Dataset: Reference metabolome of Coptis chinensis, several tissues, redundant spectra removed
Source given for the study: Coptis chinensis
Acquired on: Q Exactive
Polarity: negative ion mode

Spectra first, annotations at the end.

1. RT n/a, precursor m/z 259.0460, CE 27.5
59.0139 (4, C2H3O2-), 83.0501 (4, C5H7O-), 97.0659 (23, C6H9O-), 98.0373 (10), 109.0659 (9, C7H9O-), 112.0527 (1), 125.0605 (3, C7H9O2-), 141.0558 (2, C7H9O3-), 171.0663 (38, C8H11O4-), 188.0353 (4), 215.0563 (21, C9H11O6-), 216.0307 (3), 241.0345 (2), 259.0460 (100, C10H11O8- (precursor))
2. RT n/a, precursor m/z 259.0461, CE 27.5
59.0138 (1), 83.0502 (3, C5H7O-), 97.0658 (23, C6H9O-), 98.0372 (9), 109.0658 (6, C7H9O-), 111.0454 (1), 112.0530 (1), 125.0606 (3, C7H9O2-), 141.0561 (1), 171.0663 (41, C8H11O4-), 188.0350 (1), 215.0565 (22, C9H11O6-), 241.0378 (2), 259.0460 (100, C10H11O8- (precursor))
3. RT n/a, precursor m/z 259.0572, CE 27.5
70.0299 (5, C3H4NO-), 72.0456 (5, C3H6NO-), 82.0298 (48, C4H4NO-), 83.0140 (5, C4H3O2-), 96.0091 (100, C4H2NO2-), 98.0247 (26, C4H4NO2-), 100.0405 (25, C4H6NO2-), 113.0354 (9, C4H5N2O2-), 114.0196 (23, C4H4NO3-), 126.0196 (11, C5H4NO3-), 127.0036 (4, C5H3O4-), 131.0461 (25, C4H7N2O3-), 151.0509 (7, C7H7N2O2-), 169.0623 (10, C7H9N2O3-), 179.0464 (15, C8H7N2O3-), 195.0418 (7, C8H7N2O4-), 197.0572 (7, C8H9N2O4-), 213.0518 (21, C8H9N2O5-), 223.0365 (3), 241.0467 (59, C9H9N2O6-), 259.0580 (13, C9H11N2O7- (precursor))
4. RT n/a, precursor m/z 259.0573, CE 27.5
70.0297 (7, C3H4NO-), 72.0454 (3), 82.0297 (40, C4H4NO-), 83.0139 (6, C4H3O2-), 96.0091 (100, C4H2NO2-), 98.0247 (26, C4H4NO2-), 100.0404 (23, C4H6NO2-), 113.0355 (12, C4H5N2O2-), 114.0194 (24, C4H4NO3-), 126.0197 (10, C5H4NO3-), 127.0036 (3), 131.0463 (26, C4H7N2O3-), 151.0515 (7, C7H7N2O2-), 169.0620 (11, C7H9N2O3-), 179.0460 (18, C8H7N2O3-), 195.0411 (8, C8H7N2O4-), 197.0570 (9, C8H9N2O4-), 213.0518 (21, C8H9N2O5-), 241.0469 (65, C9H9N2O6-), 259.0573 (14, C9H11N2O7- (precursor))
5. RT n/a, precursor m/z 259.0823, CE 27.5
73.0295 (8, C3H5O2-), 87.0450 (5, C4H7O2-), 97.0656 (4), 99.0452 (100, C5H7O2-), 103.0401 (4, C4H7O3-), 133.0507 (16, C5H9O4-), 143.0350 (54, C6H7O4-), 145.0872 (9, C7H13O3-)
6. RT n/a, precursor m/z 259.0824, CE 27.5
96.0092 (4), 99.0452 (100, C5H7O2-), 103.0404 (5, C4H7O3-), 133.0508 (16, C5H9O4-), 143.0350 (49, C6H7O4-), 241.0466 (3)
7. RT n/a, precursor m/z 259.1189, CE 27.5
72.9930 (39, C2HO3-), 87.0087 (9, C3H3O3-), 153.1283 (3), 169.1236 (4), 171.1028 (22, C9H15O3-), 179.1081 (4, C11H15O2-), 185.1185 (4, C10H17O3-), 197.1185 (100, C11H17O3-), 215.1284 (9, C11H19O4-), 241.1084 (71, C12H17O5-), 259.1189 (36, C12H19O6- (precursor))
8. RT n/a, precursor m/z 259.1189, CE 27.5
171.1029 (10, C9H15O3-), 197.1188 (9, C11H17O3-), 213.1135 (5, C11H17O4-), 215.1290 (100, C11H19O4-), 241.1082 (4, C12H17O5-), 259.1194 (6, C12H19O6- (precursor))
9. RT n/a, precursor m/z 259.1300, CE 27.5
99.0452 (5, C5H7O2-), 128.0354 (100, C5H6NO3-), 130.0874 (81, C6H12NO2-), 179.1186 (5, C10H15N2O-), 197.1296 (12, C10H17N2O2-), 223.1087 (10, C11H15N2O3-), 241.1194 (21, C11H17N2O4-), 259.1310 (17, C11H19N2O5- (precursor))
10. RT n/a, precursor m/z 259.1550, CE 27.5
57.0345 (9, C3H5O-), 69.0345 (21, C4H5O-), 171.1029 (90, C9H15O3-), 259.1552 (100, C13H23O5- (precursor))
11. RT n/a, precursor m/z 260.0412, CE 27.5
71.0138 (33, C3H3O2-), 72.0453 (9, C3H6NO-), 82.0298 (76, C4H4NO-), 88.0403 (25, C3H6NO2-), 98.0246 (19, C4H4NO2-), 100.0404 (81, C4H6NO2-), 101.0245 (5, C4H5O3-), 110.0611 (17, C6H8NO-), 114.0195 (6, C4H4NO3-), 115.0036 (100, C4H3O4-), 126.0195 (11, C5H4NO3-), 126.0563 (5, C6H8NO2-), 132.0302 (43, C4H6NO4-), 154.0510 (13, C7H8NO3-), 170.0464 (5, C7H8NO4-), 198.0409 (74, C8H8NO5-), 214.0358 (10, C8H8NO6-), 242.0308 (54, C9H8NO7-), 260.0417 (6, C9H10NO8- (precursor))
12. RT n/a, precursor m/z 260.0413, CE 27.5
71.0138 (32, C3H3O2-), 72.0456 (7, C3H6NO-), 82.0298 (89, C4H4NO-), 88.0404 (28, C3H6NO2-), 98.0247 (18, C4H4NO2-), 100.0404 (81, C4H6NO2-), 101.0245 (4, C4H5O3-), 110.0611 (19, C6H8NO-), 114.0195 (5, C4H4NO3-), 115.0036 (100, C4H3O4-), 126.0197 (13, C5H4NO3-), 126.0563 (4, C6H8NO2-), 127.0034 (4, C5H3O4-), 132.0302 (41, C4H6NO4-), 154.0512 (12, C7H8NO3-), 170.0460 (6, C7H8NO4-), 198.0410 (72, C8H8NO5-), 214.0360 (9, C8H8NO6-), 242.0307 (57, C9H8NO7-), 260.0415 (9, C9H10NO8- (precursor))

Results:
1 (259.0460): Likely formula C10H12O8 ([M-H]-, ion C10H11O8-). Likely class: Carboxylic acids and derivatives.
2 (259.0461): Likely formula C10H12O8 ([M-H]-, ion C10H11O8-). Likely class: Carboxylic acids and derivatives.
3 (259.0572): Composition C9H11N2O7-; not identified further. Likely class: Carboxylic acids and derivatives.
4 (259.0573): Composition C9H11N2O7-; not identified further. Likely class: Carboxylic acids and derivatives.
5 (259.0823): Likely formula C11H16O7 ([M-H]-, ion C11H15O7-).
6 (259.0824): Likely formula C11H16O7 ([M-H]-, ion C11H15O7-).
7 (259.1189): Likely formula C12H20O6 ([M-H]-, ion C12H19O6-).
8 (259.1189): Likely formula C12H20O6 ([M-H]-, ion C12H19O6-).
9 (259.1300): Composition C11H19N2O5-; not identified further. Likely class: Carboxylic acids and derivatives.
10 (259.1550): Likely formula C13H24O5 ([M-H]-, ion C13H23O5-).
11 (260.0412): Composition C9H10NO8-; not identified further. Likely class: Carboxylic acids and derivatives.
12 (260.0413): Composition C9H10NO8-; not identified further.
